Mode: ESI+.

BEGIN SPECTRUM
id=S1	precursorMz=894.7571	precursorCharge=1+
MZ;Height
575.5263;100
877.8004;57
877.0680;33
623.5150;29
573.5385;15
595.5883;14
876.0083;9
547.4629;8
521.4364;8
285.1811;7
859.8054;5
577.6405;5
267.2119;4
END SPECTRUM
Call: Composition C57H100NO6+; not identified further. Class: Glycerolipids. Estimated probability 0.94. Eluted at 26.8 min.
Fragment ions: m/z 267.2119 C20H27+ | m/z 521.4364 C36H57O2+ | m/z 575.5263 C34H71O6+ | m/z 623.5150 C37H69NO6+•

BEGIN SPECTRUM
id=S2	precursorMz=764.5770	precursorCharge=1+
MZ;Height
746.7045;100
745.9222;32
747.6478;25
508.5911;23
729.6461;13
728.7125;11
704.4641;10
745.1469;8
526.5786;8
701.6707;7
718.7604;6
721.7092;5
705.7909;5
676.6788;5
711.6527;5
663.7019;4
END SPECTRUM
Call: No confident match or formula. Eluted at 26.8 min.

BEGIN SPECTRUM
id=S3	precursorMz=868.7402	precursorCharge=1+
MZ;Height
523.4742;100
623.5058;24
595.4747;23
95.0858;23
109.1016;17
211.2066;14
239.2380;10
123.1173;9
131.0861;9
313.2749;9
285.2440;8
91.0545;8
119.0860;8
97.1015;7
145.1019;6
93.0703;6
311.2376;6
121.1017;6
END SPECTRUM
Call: triacylglycerol; TG 52:6; C55H94O6; [M+NH4]+. Eluted at 27.0 min.
Fragment ions: m/z 91.0545 C7H7+ | m/z 93.0703 C7H9+ | m/z 95.0858 C7H11+ | m/z 97.1015 C7H13+ | m/z 109.1016 C8H13+ | m/z 119.0860 C9H11+ | m/z 121.1017 C9H13+ | m/z 123.1173 C9H15+ | m/z 131.0861 C10H11+ | m/z 145.1019 C11H13+ | m/z 211.2066 C14H27O+ | m/z 239.2380 C16H31O+ | m/z 285.2440 C17H33O3+ | m/z 311.2376 C22H31O+ | m/z 313.2749 C19H37O3+ | m/z 523.4742 C33H63O4+ | m/z 595.4747 C39H63O4+ | m/z 623.5058 C41H67O4+

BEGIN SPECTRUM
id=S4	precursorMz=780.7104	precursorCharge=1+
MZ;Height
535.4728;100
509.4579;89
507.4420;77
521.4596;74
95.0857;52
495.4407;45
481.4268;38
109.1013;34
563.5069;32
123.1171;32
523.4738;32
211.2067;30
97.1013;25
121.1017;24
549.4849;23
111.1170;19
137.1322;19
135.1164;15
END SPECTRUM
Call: Lipid: TG 45:1 (C48H90O6, [M+NH4]+). Eluted at 27.1 min.
Fragment ions: m/z 95.0857 C7H11+ | m/z 97.1013 C7H13+ | m/z 109.1013 C8H13+ | m/z 111.1170 C8H15+ | m/z 121.1017 C9H13+ | m/z 123.1171 C9H15+ | m/z 135.1164 C10H15+ | m/z 137.1322 C10H17+ | m/z 211.2067 C14H27O+ | m/z 481.4268 C30H57O4+ | m/z 495.4407 C31H59O4+ | m/z 507.4420 C32H59O4+ | m/z 509.4579 C32H61O4+ | m/z 521.4596 C33H61O4+ | m/z 523.4738 C33H63O4+ | m/z 535.4728 C34H63O4+ | m/z 563.5069 C36H67O4+

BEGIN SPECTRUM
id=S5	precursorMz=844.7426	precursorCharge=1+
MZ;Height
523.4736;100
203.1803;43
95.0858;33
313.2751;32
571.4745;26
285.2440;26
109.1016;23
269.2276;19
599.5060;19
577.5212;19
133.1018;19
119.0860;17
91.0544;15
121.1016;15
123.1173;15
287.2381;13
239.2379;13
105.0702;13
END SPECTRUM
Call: triacylglycerol; TG 50:4; C53H94O6; [M+NH4]+. Eluted at 27.2 min.
Fragment ions: m/z 91.0544 C7H7+ | m/z 95.0858 C7H11+ | m/z 105.0702 C8H9+ | m/z 109.1016 C8H13+ | m/z 119.0860 C9H11+ | m/z 121.1016 C9H13+ | m/z 123.1173 C9H15+ | m/z 133.1018 C10H13+ | m/z 203.1803 C15H23+ | m/z 239.2379 C16H31O+ | m/z 269.2276 C20H29+ | m/z 285.2440 C17H33O3+ | m/z 287.2381 C20H31O+ | m/z 313.2751 C19H37O3+ | m/z 523.4736 C33H63O4+ | m/z 571.4745 C37H63O4+ | m/z 577.5212 C37H69O4+ | m/z 599.5060 C39H67O4+

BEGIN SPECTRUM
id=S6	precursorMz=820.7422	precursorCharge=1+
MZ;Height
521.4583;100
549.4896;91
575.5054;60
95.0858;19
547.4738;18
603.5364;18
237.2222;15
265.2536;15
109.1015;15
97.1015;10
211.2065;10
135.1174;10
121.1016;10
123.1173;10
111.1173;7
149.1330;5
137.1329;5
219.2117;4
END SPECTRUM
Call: Lipid: TG 48:2 (C51H94O6, [M+NH4]+). Only the total of carbons and double bonds is known. Eluted at 27.2 min.
Fragment ions: m/z 95.0858 C7H11+ | m/z 97.1015 C7H13+ | m/z 109.1015 C8H13+ | m/z 111.1173 C8H15+ | m/z 121.1016 C9H13+ | m/z 123.1173 C9H15+ | m/z 135.1174 C10H15+ | m/z 137.1329 C10H17+ | m/z 149.1330 C11H17+ | m/z 211.2065 C14H27O+ | m/z 219.2117 C16H27+ | m/z 237.2222 C16H29O+ | m/z 265.2536 C18H33O+ | m/z 521.4583 C33H61O4+ | m/z 547.4738 C35H63O4+ | m/z 549.4896 C35H65O4+ | m/z 575.5054 C37H67O4+ | m/z 603.5364 C39H71O4+

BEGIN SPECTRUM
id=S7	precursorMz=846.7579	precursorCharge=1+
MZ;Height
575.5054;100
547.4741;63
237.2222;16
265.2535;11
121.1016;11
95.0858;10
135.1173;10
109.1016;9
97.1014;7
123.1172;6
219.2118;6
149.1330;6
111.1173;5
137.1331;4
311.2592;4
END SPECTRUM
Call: Lipid: TG 50:3 (C53H96O6, [M+NH4]+). Eluted at 27.3 min.
Fragment ions: m/z 95.0858 C7H11+ | m/z 97.1014 C7H13+ | m/z 109.1016 C8H13+ | m/z 111.1173 C8H15+ | m/z 121.1016 C9H13+ | m/z 123.1172 C9H15+ | m/z 135.1173 C10H15+ | m/z 137.1331 C10H17+ | m/z 149.1330 C11H17+ | m/z 219.2118 C16H27+ | m/z 237.2222 C16H29O+ | m/z 265.2535 C18H33O+ | m/z 311.2592 C19H35O3+ | m/z 547.4741 C35H63O4+ | m/z 575.5054 C37H67O4+

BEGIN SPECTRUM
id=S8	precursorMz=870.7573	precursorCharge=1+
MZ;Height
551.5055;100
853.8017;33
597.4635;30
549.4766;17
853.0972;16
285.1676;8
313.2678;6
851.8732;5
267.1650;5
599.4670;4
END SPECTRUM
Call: Tentative composition C55H100NO6+. Eluted at 27.3 min.
Fragment ions: m/z 549.4766 C34H63NO4+• | m/z 551.5055 C35H67O4+

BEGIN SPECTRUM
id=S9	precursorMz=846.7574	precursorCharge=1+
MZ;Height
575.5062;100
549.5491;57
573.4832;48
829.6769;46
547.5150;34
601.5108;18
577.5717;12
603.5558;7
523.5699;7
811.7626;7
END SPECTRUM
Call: Composition C53H100NO6+; not identified further. Class: Glycerolipids. Estimated probability 1.00. Eluted at 27.4 min.
Fragment ions: m/z 575.5062 C37H67O4+ | m/z 601.5108 C38H67NO4+• | m/z 603.5558 C36H75O6+

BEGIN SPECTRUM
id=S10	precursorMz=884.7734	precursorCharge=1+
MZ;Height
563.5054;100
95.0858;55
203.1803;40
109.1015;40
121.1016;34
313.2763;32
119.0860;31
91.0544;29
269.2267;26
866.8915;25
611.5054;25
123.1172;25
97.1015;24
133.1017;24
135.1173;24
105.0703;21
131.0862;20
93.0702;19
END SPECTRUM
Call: Composition C56H102NO6+; not identified further. Class: Glycerolipids. Estimated probability 1.00. Eluted at 27.5 min.
Fragment ions: m/z 91.0544 C7H7+ | m/z 93.0702 C7H9+ | m/z 95.0858 C7H11+ | m/z 97.1015 C7H13+ | m/z 105.0703 C8H9+ | m/z 109.1015 C8H13+ | m/z 119.0860 C9H11+ | m/z 121.1016 C9H13+ | m/z 123.1172 C9H15+ | m/z 131.0862 C10H11+ | m/z 133.1017 C10H13+ | m/z 135.1173 C10H15+ | m/z 203.1803 C15H23+ | m/z 269.2267 C20H29+ | m/z 313.2763 C22H35N+• | m/z 563.5054 C36H67O4+ | m/z 611.5054 C40H67O4+

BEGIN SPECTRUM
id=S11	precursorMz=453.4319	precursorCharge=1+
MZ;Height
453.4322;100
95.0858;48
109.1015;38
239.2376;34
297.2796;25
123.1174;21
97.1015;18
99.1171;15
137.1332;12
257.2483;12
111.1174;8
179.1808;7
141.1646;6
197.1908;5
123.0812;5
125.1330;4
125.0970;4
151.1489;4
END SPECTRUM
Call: Level 4: C29H56O3 | [M+H]+. Eluted at 27.6 min.
Fragment ions: m/z 95.0858 C7H11+ | m/z 97.1015 C7H13+ | m/z 99.1171 C7H15+ | m/z 109.1015 C8H13+ | m/z 111.1174 C8H15+ | m/z 123.0812 C8H11O+ | m/z 123.1174 C9H15+ | m/z 125.0970 C8H13O+ | m/z 125.1330 C9H17+ | m/z 137.1332 C10H17+ | m/z 141.1646 C10H21+ | m/z 151.1489 C11H19+ | m/z 179.1808 C13H23+ | m/z 197.1908 C13H25O+ | m/z 239.2376 C16H31O+ | m/z 257.2483 C16H33O2+ | m/z 297.2796 C19H37O2+ | m/z 453.4322 precursor

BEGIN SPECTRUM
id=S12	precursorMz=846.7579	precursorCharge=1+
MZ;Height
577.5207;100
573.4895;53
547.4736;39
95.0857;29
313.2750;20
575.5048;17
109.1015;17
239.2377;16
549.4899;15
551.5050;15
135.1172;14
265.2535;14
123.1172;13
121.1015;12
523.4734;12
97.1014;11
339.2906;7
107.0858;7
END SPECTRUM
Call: [M+NH4]+ of TG 50:3, C53H96O6 (rule-based lipid annotation). Eluted at 27.6 min.
Fragment ions: m/z 95.0857 C7H11+ | m/z 97.1014 C7H13+ | m/z 107.0858 C8H11+ | m/z 109.1015 C8H13+ | m/z 121.1015 C9H13+ | m/z 123.1172 C9H15+ | m/z 135.1172 C10H15+ | m/z 239.2377 C16H31O+ | m/z 265.2535 C18H33O+ | m/z 313.2750 C19H37O3+ | m/z 339.2906 C21H39O3+ | m/z 523.4734 C33H63O4+ | m/z 547.4736 C35H63O4+ | m/z 549.4899 C35H65O4+ | m/z 551.5050 C35H67O4+ | m/z 573.4895 C37H65O4+ | m/z 575.5048 C37H67O4+ | m/z 577.5207 C37H69O4+

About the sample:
Sample origin: Homo sapiens
Instrument: LTQ Orbitrap Velos
Run details: strain: HEK293T-ACE2; time: 24 h; treatment: SARS-CoV-2 infection (USA-WA1/2020); material: cells
Study: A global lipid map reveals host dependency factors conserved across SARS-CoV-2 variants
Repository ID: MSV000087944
